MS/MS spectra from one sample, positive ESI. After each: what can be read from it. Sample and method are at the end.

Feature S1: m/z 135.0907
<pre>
50.012 (rel. int. 15)
51.022 (rel. int. 67) [C4H3+]
52.029 (rel. int. 25)
53.038 (rel. int. 23) [C4H5+]
53.995 (rel. int. 11)
54.033 (rel. int. 100) [C3H4N+]
55.931 (rel. int. 10)
56.050 (rel. int. 20) [C3H6N+]
65.036 (rel. int. 20)
67.038 (rel. int. 9)
74.012 (rel. int. 12)
77.040 (rel. int. 12) [C6H5+]
78.032 (rel. int. 17) [C5H4N+]
80.045 (rel. int. 12)
81.039 (rel. int. 15)
81.933 (rel. int. 16)
82.048 (rel. int. 12)
94.063 (rel. int. 9) [C6H8N+]
</pre>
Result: C8H11N2+; most likely C8H10N2 as [M+H]+. No structure assigned. Estimated probability 0.90. Eluted at 0.5 min.
Candidates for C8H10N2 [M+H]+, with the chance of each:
- 2-ethenyl-3,5-dimethylpyrazine, C=Cc1ncc(C)nc1C (0.14)
- 2-Allyl-6-methylpyrazine, C=CCc1cncc(C)n1 (0.04)
- not listed (0.82)

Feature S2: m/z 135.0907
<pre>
51.022 (rel. int. 47) [C4H3+]
52.017 (rel. int. 21) [C3H2N+]
55.029 (rel. int. 31) [C2H3N2+]
55.932 (rel. int. 4)
67.042 (rel. int. 100)
</pre>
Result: C8H11N2+; most likely C8H10N2 as [M+H]+. No structure assigned. Estimated probability 0.91. Eluted at 0.4 min.
Candidates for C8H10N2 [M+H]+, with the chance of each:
- 7-methyl-1H-1,3-diazonine, Cc1cccnc[nH]cc1 (0.14)
- 1-ethenyl-5-[(Z)-prop-1-enyl]pyrazole, C=Cn1nccc1C=CC (0.06)
- 5,6,7,8-tetrahydroquinoxaline, c1cnc2c(n1)CCCC2 (0.05)
- not listed (0.75)

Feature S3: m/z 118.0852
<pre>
51.023 (rel. int. 6) [C4H3+]
56.050 (rel. int. 33) [C3H6N+]
58.064 (rel. int. 100) [C3H8N+]
72.936 (rel. int. 10)
</pre>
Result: Composition C5H12NO2+; not identified further. Estimated probability 0.93. Eluted at 0.2 min.

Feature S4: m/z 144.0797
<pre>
50.014 (rel. int. 19)
51.023 (rel. int. 81) [C4H3+]
52.016 (rel. int. 12) [C3H2N+]
52.029 (rel. int. 11)
62.012 (rel. int. 19)
63.023 (rel. int. 100) [C5H3+]
64.024 (rel. int. 8)
65.037 (rel. int. 31) [C5H5+]
66.041 (rel. int. 23)
74.014 (rel. int. 23)
75.021 (rel. int. 22)
76.029 (rel. int. 11)
77.038 (rel. int. 38) [C6H5+]
88.030 (rel. int. 12)
89.038 (rel. int. 41) [C7H5+]
115.053 (rel. int. 42) [C9H7+]
116.053 (rel. int. 7)
128.047 (rel. int. 7)
</pre>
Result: Composition C10H10N+; not identified further. Likely class: Quinolines and derivatives. Estimated probability 1.00. Eluted at 0.8 min.

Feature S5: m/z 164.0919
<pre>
52.030 (rel. int. 18)
54.019 (rel. int. 29)
54.031 (rel. int. 24)
55.029 (rel. int. 43) [C2H3N2+]
55.041 (rel. int. 33)
63.022 (rel. int. 19)
65.013 (rel. int. 100) [C3HN2+]
66.020 (rel. int. 89)
66.034 (rel. int. 30) [C4H4N+]
67.030 (rel. int. 57) [C3H3N2+]
68.034 (rel. int. 23)
69.008 (rel. int. 21)
79.031 (rel. int. 12)
93.031 (rel. int. 17)
94.037 (rel. int. 22)
115.064 (rel. int. 10)
119.038 (rel. int. 29)
121.048 (rel. int. 29)
</pre>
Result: C7H10N5+; most likely C7H9N5 as [M+H]+. No structure assigned. Estimated probability 0.94. Eluted at 0.6 min.
Candidates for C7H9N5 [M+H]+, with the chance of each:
- 6-dimethylaminopurine, CN(C)c1ncnc2nc[nH]c12 (0.30)
- not listed (0.70)

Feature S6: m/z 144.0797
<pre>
50.015 (rel. int. 24)
51.022 (rel. int. 98) [C4H3+]
52.016 (rel. int. 18)
53.038 (rel. int. 9) [C4H5+]
62.011 (rel. int. 25)
63.023 (rel. int. 100) [C5H3+]
65.038 (rel. int. 86) [C5H5+]
74.016 (rel. int. 14)
75.021 (rel. int. 12)
76.016 (rel. int. 10)
76.028 (rel. int. 10)
77.038 (rel. int. 52) [C6H5+]
89.039 (rel. int. 67) [C7H5+]
90.043 (rel. int. 11)
115.055 (rel. int. 30) [C9H7+]
117.042 (rel. int. 20)
117.056 (rel. int. 11)
128.046 (rel. int. 23)
</pre>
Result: Composition C10H10N+; not identified further. Estimated probability 1.00. Eluted at 0.8 min.

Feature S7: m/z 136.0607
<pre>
51.011 (rel. int. 32)
52.018 (rel. int. 16) [C3H2N+]
54.012 (rel. int. 26)
55.027 (rel. int. 41) [C2H3N2+]
55.934 (rel. int. 60)
65.013 (rel. int. 100) [C3HN2+]
77.011 (rel. int. 11)
92.053 (rel. int. 12)
</pre>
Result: Composition C5H6N5+; not identified further. Estimated probability 1.00. Eluted at 0.5 min.

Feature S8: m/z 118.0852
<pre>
51.011 (rel. int. 8)
51.023 (rel. int. 14) [C4H3+]
53.036 (rel. int. 22)
55.936 (rel. int. 3)
56.048 (rel. int. 19) [C3H6N+]
57.058 (rel. int. 15)
58.064 (rel. int. 100) [C3H8N+]
62.013 (rel. int. 12)
63.022 (rel. int. 16)
89.036 (rel. int. 42)
</pre>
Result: Composition C5H12NO2+; not identified further. Estimated probability 0.98. Eluted at 0.8 min.

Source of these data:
Sample origin: Antarctic bacteria
MS platform: Agilent QTOF
Study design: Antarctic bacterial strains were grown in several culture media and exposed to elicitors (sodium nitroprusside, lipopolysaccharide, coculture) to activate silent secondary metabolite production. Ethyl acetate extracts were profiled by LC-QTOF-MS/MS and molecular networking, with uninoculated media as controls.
Sample: medium: M1
Title: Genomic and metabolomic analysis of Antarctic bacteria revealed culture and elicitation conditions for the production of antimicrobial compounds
